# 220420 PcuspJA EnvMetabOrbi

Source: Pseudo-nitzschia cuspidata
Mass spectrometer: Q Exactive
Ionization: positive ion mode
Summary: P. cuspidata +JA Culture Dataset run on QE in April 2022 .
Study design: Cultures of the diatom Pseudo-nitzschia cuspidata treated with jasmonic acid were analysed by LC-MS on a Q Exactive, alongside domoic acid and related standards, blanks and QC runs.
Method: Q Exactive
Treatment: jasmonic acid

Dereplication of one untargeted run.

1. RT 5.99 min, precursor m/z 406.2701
86.097; 999 C5H12N+
91.054; 56 C7H7+
93.070; 55 C7H9+
95.086; 70 C7H11+
97.065; 88 C6H9O+
99.044; 71 C5H7O2+
101.060; 65 C5H9O2+
107.085; 54 C8H11+
109.065; 67 C7H9O+
109.101; 63 C8H13+
113.060; 57 C6H9O2+
115.076; 69 C6H11O2+
120.081; 276 C8H10N+
123.080; 65
151.112; 57 C10H15O+
163.076; 55 C10H11O2+
169.086; 63 C9H13O3+
180.102; 403 C10H14NO2+
199.181; 604 C11H23N2O+
227.176; 223 C12H23N2O2+
293.188; 56
374.168; 56
ID: Likely formula C22H35N3O4 ([M+H]+, ion C22H36N3O4+).
Structure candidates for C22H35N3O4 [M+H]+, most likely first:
- COC(=O)C(Cc1ccccc1)NC(=O)C(CC(C)C)NC(=O)C(N)CC(C)C (in silico): 0.19
- not listed: 0.81

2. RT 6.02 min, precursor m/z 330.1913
97.065; 191 C6H9O+
109.065; 196 C7H9O+
113.060; 88 C6H9O2+
115.076; 105 C6H11O2+
123.081; 221
125.060; 113 C7H9O2+
139.076; 79 C8H11O2+
144.138; 93
155.107; 90 C9H15O2+
169.086; 999 C9H13O3+
175.112; 99 C12H15O+
193.087; 89
195.102; 85 C11H15O3+
217.122; 110 C14H17O2+
235.098; 80 C13H15O4+
235.134; 113 C14H19O3+
249.148; 124 C15H21O3+
267.160; 111 C15H23O4+
277.144; 132 C16H21O4+
281.139; 84 C15H21O5+
295.154; 182 C16H23O5+
313.165; 212 C16H25O6+
ID: The ion is C16H28NO6+.

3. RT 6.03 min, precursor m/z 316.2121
97.065; 148 C6H9O+
107.086; 259 C8H11+
109.065; 119 C7H9O+
109.101; 164 C8H13+
111.081; 681 C7H11O+
113.060; 999 C6H9O2+
123.080; 127
125.096; 421 C8H13O+
141.091; 197 C8H13O2+
153.091; 442 C9H13O2+
169.123; 260 C10H17O2+
171.102; 509 C9H15O3+
217.159; 223 C15H21O+
221.118; 132 C13H17O3+
227.144; 162 C16H19O+
229.183; 274
235.170; 158 C15H23O2+
239.128; 119 C13H19O4+
245.154; 462 C16H21O2+
263.164; 772 C16H23O3+
281.175; 448 C16H25O4+
299.186; 234 C16H27O5+
ID: The ion is C16H30NO5+.

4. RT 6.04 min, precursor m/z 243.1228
81.070; 32
91.054; 37
93.070; 39
105.070; 99 C8H9+
109.065; 156 C7H9O+
133.065; 43 C9H9O+
133.101; 187
137.060; 999 C8H9O2+
147.117; 185 C11H15+
151.076; 71 C9H11O2+
151.112; 250 C10H15O+
165.091; 118 C10H13O2+
165.128; 33
169.086; 274 C9H13O3+
175.112; 40
179.071; 47 C10H11O3+
193.086; 39
193.122; 36
207.138; 60
211.097; 298 C11H15O4+
225.149; 81
226.180; 73
ID: Likely formula C12H18O5 ([M+H]+, ion C12H19O5+).

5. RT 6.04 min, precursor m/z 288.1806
121.065; 257 C8H9O+
133.102; 282
147.117; 324 C11H15+
151.076; 719 C9H11O2+
151.112; 363 C10H15O+
165.091; 634
175.112; 201 C12H15O+
179.071; 419
193.086; 342 C11H13O3+
193.122; 236 C12H17O2+
207.102; 514 C12H15O3+
207.138; 324 C13H19O2+
211.097; 999 C11H15O4+
221.082; 401
221.116; 256
224.128; 322 C12H18NO3+
225.149; 632 C13H21O3+
226.180; 290 C13H24NO2+
239.092; 345
239.128; 388 C13H19O4+
253.107; 242
253.144; 308 C14H21O4+
ID: The ion is C14H26NO5+.

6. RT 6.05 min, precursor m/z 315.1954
109.065; 59 C7H9O+
123.080; 31
133.101; 25
135.080; 21 C9H11O+
136.088; 28 C9H12O+•
137.096; 18 C9H13O+
139.075; 22 C8H11O2+
159.117; 51 C12H15+
161.096; 22 C11H13O+
163.076; 30 C10H11O2+
171.117; 23 C13H15+
173.096; 19 C12H13O+
199.112; 50 C14H15O+
213.128; 20 C15H17O+
216.115; 23 C14H16O2+•
217.123; 35 C14H17O2+
231.138; 20 C15H19O2+
241.123; 30 C16H17O2+
255.175; 115 C18H23O+
259.133; 103 C16H19O3+
297.186; 45 C20H25O2+
315.196; 999 C20H27O3+ precursor
ID: The ion is C20H27O3+.

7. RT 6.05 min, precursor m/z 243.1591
81.070; 78 C6H9+
91.054; 116 C7H7+
93.070; 164 C7H9+
105.070; 192 C8H9+
109.065; 223 C7H9O+
119.086; 77 C9H11+
131.086; 60
133.101; 741
137.060; 999
147.117; 705 C11H15+
151.076; 110
151.112; 947 C10H15O+
165.091; 147 C10H13O2+
165.128; 126 C11H17O+
169.086; 343 C9H13O3+
175.112; 177 C12H15O+
193.086; 60
193.122; 136 C12H17O2+
207.138; 255 C13H19O2+
211.097; 306
225.149; 320 C13H21O3+
226.180; 112
ID: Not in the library, but it fragments like Methyl jasmonate (CCC=CCC1C(=O)CCC1CC(=O)OC) offset by +18.0106 = +H2O. Ion formula C13H23O4+. Treat the relationship as a lead only.

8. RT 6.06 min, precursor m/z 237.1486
93.070; 30 C7H9+
99.044; 28 C5H7O2+
107.086; 25 C8H11+
109.065; 37 C7H9O+
117.070; 20 C9H9+
119.086; 22 C9H11+
121.065; 42 C8H9O+
131.086; 37
133.101; 26
135.081; 47 C9H11O+
137.060; 48 C8H9O2+
139.076; 30 C8H11O2+
144.094; 18
151.076; 20 C9H11O2+
159.117; 252 C12H15+
161.096; 21 C11H13O+
163.076; 82 C10H11O2+
173.133; 24 C13H17+
177.128; 84 C12H17O+
181.086; 135 C10H13O3+
219.138; 79 C14H19O2+
237.149; 999 C14H21O3+ precursor
ID: The ion is C14H21O3+.

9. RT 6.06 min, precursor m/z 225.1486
79.054; 38
81.070; 72 C6H9+
91.054; 149 C7H7+
93.070; 160 C7H9+
105.070; 204 C8H9+
107.086; 60 C8H11+
109.065; 130 C7H9O+
119.086; 87 C9H11+
131.086; 81
133.101; 848
137.060; 41 C8H9O2+
147.117; 725 C11H15+
149.096; 48 C10H13O+
151.076; 59 C9H11O2+
151.112; 999 C10H15O+
165.091; 55 C10H13O2+
165.128; 92 C11H17O+
169.086; 98 C9H13O3+
175.112; 165 C12H15O+
193.123; 113 C12H17O2+
207.138; 163 C13H19O2+
225.149; 158 C13H21O3+ precursor
ID: The ion is C13H21O3+. Possibly an in-source product of 5.

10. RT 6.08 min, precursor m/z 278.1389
83.049; 999 C5H7O+
113.060; 34
136.076; 77 C8H10NO+
137.024; 33
137.060; 34
141.055; 32
165.055; 27
169.050; 130 C8H9O4+
179.071; 23
196.097; 39
197.044; 79
201.077; 29
215.055; 38
218.118; 350 C13H16NO2+
229.071; 37
246.113; 57 C14H16NO3+
278.142; 60 C15H20NO4+ precursor
ID: Likely formula C15H19NO4 ([M+H]+, ion C15H20NO4+). Class: Carboxylic acids and derivatives.
Structure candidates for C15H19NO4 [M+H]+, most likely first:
- CC=C(C)C(=O)NC(Cc1ccc(O)cc1)C(=O)OC (in silico): 0.19
- not listed: 0.81

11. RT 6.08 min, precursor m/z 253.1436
107.086; 101 C8H11+
113.060; 999 C6H9O2+
119.086; 114 C9H11+
121.101; 102
123.081; 359
125.060; 142 C7H9O2+
133.065; 117 C9H9O+
147.081; 153 C10H11O+
161.060; 95
161.096; 89 C11H13O+
165.055; 88 C9H9O3+
175.076; 182 C11H11O2+
175.112; 124 C12H15O+
189.128; 159 C13H17O+
193.086; 171 C11H13O3+
193.123; 119 C12H17O2+
203.070; 100
207.102; 86 C12H15O3+
217.123; 120 C14H17O2+
221.079; 90
235.133; 355 C14H19O3+
253.143; 295 C14H21O4+ precursor
ID: The ion is C14H21O4+.

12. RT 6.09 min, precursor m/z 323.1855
83.049; 24
97.029; 65 C5H5O2+
123.081; 29
151.076; 171 C9H11O2+
161.096; 28
175.112; 47 C12H15O+
179.071; 47 C10H11O3+
189.128; 59 C13H17O+
207.138; 76 C13H19O2+
213.127; 20
217.123; 41 C14H17O2+
235.133; 999 C14H19O3+
249.112; 24
287.164; 22
291.160; 23
305.174; 77 C18H25O4+
323.185; 645 C18H27O5+ precursor
ID: The ion is C18H27O5+.

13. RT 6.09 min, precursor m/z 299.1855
81.070; 135 C6H9+
83.086; 78 C6H11+
93.070; 119 C7H9+
95.086; 97 C7H11+
107.086; 176 C8H11+
109.101; 124 C8H13+
111.081; 552 C7H11O+
113.060; 999 C6H9O2+
123.117; 91 C9H15+
125.096; 348 C8H13O+
153.091; 275 C9H13O2+
169.123; 201 C10H17O2+
171.102; 283 C9H15O3+
197.081; 78 C10H13O4+
217.159; 161 C15H21O+
227.144; 127 C16H19O+
235.170; 89 C15H23O2+
245.154; 318 C16H21O2+
253.144; 87 C14H21O4+
263.165; 365 C16H23O3+
281.139; 113
281.176; 118 C16H25O4+
ID: The ion is C16H27O5+.

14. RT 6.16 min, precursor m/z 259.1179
81.034; 86 C5H5O+
85.029; 217 C4H5O2+
97.065; 171 C6H9O+
107.049; 141 C7H7O+
109.029; 145 C6H5O2+
113.060; 699 C6H9O2+
123.081; 171
127.039; 127 C6H7O3+
135.044; 239 C8H7O2+
141.055; 572 C7H9O3+
149.060; 116 C9H9O2+
149.096; 214 C10H13O+
159.066; 168 C7H11O4+
167.071; 416 C9H11O3+
167.107; 126 C10H15O2+
169.050; 404 C8H9O4+
173.081; 289 C8H13O4+
181.086; 183 C10H13O3+
195.065; 999 C10H11O4+
199.097; 109 C10H15O4+
201.076; 362 C9H13O5+
227.092; 332 C11H15O5+
ID: The ion is C12H19O6+.

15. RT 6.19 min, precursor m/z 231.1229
83.086; 23
93.070; 183 C7H9+
111.044; 27
111.081; 138 C7H11O+
121.065; 93 C8H9O+
121.101; 73
123.117; 20
128.047; 72
139.076; 999 C8H11O2+
149.096; 37
153.091; 36
167.071; 643 C9H11O3+
167.107; 61 C10H15O2+
171.102; 51 C9H15O3+
185.081; 36
199.097; 61 C10H15O4+
214.108; 30
ID: Likely formula C11H18O5 ([M+H]+, ion C11H19O5+).
Structure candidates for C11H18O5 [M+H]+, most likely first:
- dimethyl 4-oxononanedioate, COC(=O)CCCCC(=O)CCC(=O)OC: 0.18
- not listed: 0.82

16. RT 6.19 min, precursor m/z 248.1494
93.070; 110 C7H9+
111.081; 93 C7H11O+
121.065; 58 C8H9O+
139.076; 875 C8H11O2+
153.091; 39
167.070; 999 C9H11O3+
171.102; 77 C9H15O3+
185.081; 61 C9H13O4+
188.071; 28
199.097; 417 C10H15O4+
216.066; 23
230.118; 21
ID: Likely formula C11H18O5 ([M+NH4]+, ion C11H22NO5+). Class: Keto acids and derivatives.

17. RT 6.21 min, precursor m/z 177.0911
91.054; 53 C7H7+
93.070; 26
103.054; 108 C8H7+
105.070; 23
107.086; 29
115.054; 76 C9H7+
117.070; 999 C9H9+
119.085; 34
121.065; 28
121.101; 32
129.070; 23
131.086; 139
135.080; 59 C9H11O+
135.117; 21
145.065; 40 C10H9O+
149.024; 80
149.096; 65 C10H13O+
159.081; 54 C11H11O+
159.117; 54
177.091; 298 C11H13O2+ precursor
ID: The ion is C11H13O2+.

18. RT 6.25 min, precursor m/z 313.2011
95.086; 161 C7H11+
97.065; 199 C6H9O+
107.086; 124 C8H11+
111.081; 137 C7H11O+
115.076; 203 C6H11O2+
119.086; 176 C9H11+
121.101; 215
123.081; 390
147.081; 215 C10H11O+
149.096; 127 C10H13O+
151.076; 541 C9H11O2+
165.091; 129 C10H13O2+
175.076; 180
189.128; 173
193.086; 608
207.138; 247 C13H19O2+
213.128; 232 C15H17O+
231.138; 363 C15H19O2+
249.148; 999 C15H21O3+
263.164; 135 C16H23O3+
281.174; 199 C16H25O4+
313.203; 209 C17H29O5+ precursor
ID: The ion is C17H29O5+.

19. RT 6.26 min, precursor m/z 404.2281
93.070; 135 C7H9+
97.029; 134 C5H5O2+
109.029; 135 C6H5O2+
127.039; 164 C6H7O3+
131.086; 146
133.101; 409
139.039; 132 C7H7O3+
145.101; 123 C11H13+
147.117; 255 C11H15+
149.096; 152 C10H13O+
151.076; 122 C9H11O2+
151.112; 981 C10H15O+
175.112; 163 C12H15O+
177.091; 202 C11H13O2+
193.123; 426 C12H17O2+
211.133; 228 C12H19O3+
241.123; 114 C16H17O2+
283.158; 113 C18H21NO2+•
301.144; 261 C18H21O4+
319.155; 999 C18H23O5+
337.165; 376 C18H25O6+
355.176; 230 C18H27O7+
ID: Likely formula C19H30O8 ([M+NH4]+, ion C19H34NO8+). Class: Fatty Acyls.
Structure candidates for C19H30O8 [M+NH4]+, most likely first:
- CCC=CCC1C(=O)CCC1CC(=O)OCC1OC(OC)C(O)C(O)C1O (in silico): 0.16
- not listed: 0.84

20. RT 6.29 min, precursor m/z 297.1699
95.086; 479 C7H11+
97.065; 480 C6H9O+
99.044; 167 C5H7O2+
107.086; 161 C8H11+
109.065; 175 C7H9O+
109.101; 181 C8H13+
111.081; 194 C7H11O+
113.060; 151 C6H9O2+
113.096; 357 C7H13O+
121.101; 171
123.080; 547
137.096; 163 C9H13O+
139.075; 999 C8H11O2+
151.075; 182 C9H11O2+
159.117; 161 C12H15+
205.086; 181
223.096; 154 C12H15O4+
251.095; 441
261.149; 225 C16H21O3+
269.106; 248
279.159; 469 C16H23O4+
297.169; 599 C16H25O5+ precursor
ID: The ion is C16H25O5+.
